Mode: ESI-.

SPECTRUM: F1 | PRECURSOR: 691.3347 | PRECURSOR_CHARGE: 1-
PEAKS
(105.0193 5) "C3H5O4-"
(134.0375 19) "C8H6O2-•"
(149.0607 5) "C9H9O2-"
(160.0166 24)
(175.0400 100) "C10H7O3-"
(193.0507 45) "C10H9O4-"
(293.2121 3)
(691.3350 95) "C36H51O13- (precursor)"
END
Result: Ion C36H51O13-, likely [M-H]- of C36H52O13; structure open. Class: Prenol lipids. CE 27.5.

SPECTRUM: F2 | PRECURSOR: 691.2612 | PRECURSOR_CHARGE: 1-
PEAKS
(59.0138 66) "C2H3O2-"
(61.9881 3)
(71.0137 15) "C3H3O2-"
(89.0245 15) "C3H5O3-"
(101.0241 9) "C4H5O3-"
(113.0242 7) "C5H5O3-"
(119.0352 6) "C4H7O4-"
(179.0560 2)
(263.0719 7) "C17H11O3-"
(266.0956 4)
(278.0952 3)
(281.0824 10) "C17H13O4-"
(293.1187 34) "C19H17O3-"
(296.1058 22) "C18H16O4-•"
(311.1287 7) "C19H19O4-"
(322.0860 4)
(337.1108 12)
(355.1199 8) "C20H19O6-"
(367.1188 100) "C21H19O6-"
(385.1295 22) "C21H21O7-"
(446.3087 2)
(601.2317 3)
(631.2394 20) "C32H39O13-"
END
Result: Best ion formula, uncertain: C34H43O15-. CE 27.5.

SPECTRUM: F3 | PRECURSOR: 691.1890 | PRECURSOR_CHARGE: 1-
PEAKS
(93.0345 8) "C6H5O-"
(111.0451 3)
(119.0502 5) "C8H7O-"
(135.0453 23) "C8H7O2-"
(137.0244 5) "C7H5O3-"
(155.0351 6) "C7H7O4-"
(163.0401 13) "C9H7O3-"
(173.0455 100) "C7H9O5-"
(179.0351 43) "C9H7O4-"
(191.0563 33) "C7H11O6-"
(337.0934 20) "C16H17O8-"
(353.0883 64) "C16H17O9-"
END
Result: Ion formula C32H35O17-; adduct and structure open. Class: Organooxygen compounds. CE 27.5.

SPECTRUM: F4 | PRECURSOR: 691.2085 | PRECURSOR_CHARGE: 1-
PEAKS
(72.9930 25) "C2HO3-"
(123.0451 7) "C7H7O2-"
(125.0242 9) "C6H5O3-"
(135.0453 7) "C8H7O2-"
(169.0141 67) "C7H5O5-"
(179.0351 31) "C9H7O4-"
(197.0456 100) "C9H9O5-"
(329.0879 5) "C14H17O9-"
(330.0918 3)
(331.0661 22) "C13H15O10-"
(359.0987 67) "C15H19O10-"
END
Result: Level 4: C29H40O19 | [M-H]-. CE 27.5.

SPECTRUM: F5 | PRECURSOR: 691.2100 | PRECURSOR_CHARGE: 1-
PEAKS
(59.0137 8) "C2H3O2-"
(71.0136 7) "C3H3O2-"
(75.0086 5) "C2H3O3-"
(85.0295 9) "C4H5O2-"
(87.0088 5) "C3H3O3-"
(89.0245 5) "C3H5O3-"
(95.0138 3)
(99.0087 5) "C4H3O3-"
(113.0244 26) "C5H5O3-"
(117.0190 3)
(119.0501 11) "C8H7O-"
(145.0297 13) "C9H5O2-"
(163.0401 34) "C9H7O3-"
(189.0558 3)
(191.0564 4) "C7H11O6-"
(237.0763 6) "C12H13O5-"
(249.0617 34) "C9H13O8-"
(261.0771 4)
(267.0723 97) "C9H15O9-"
(413.1101 8) "C18H21O11-"
(631.1897 8) "C27H35O17-"
(691.2098 100) "C29H39O19- (precursor)"
END
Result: Best ion formula, uncertain: C29H39O19-. CE 27.5.

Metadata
Source given for the study: Coptis chinensis
Mass spectrometer: Q Exactive
Dataset: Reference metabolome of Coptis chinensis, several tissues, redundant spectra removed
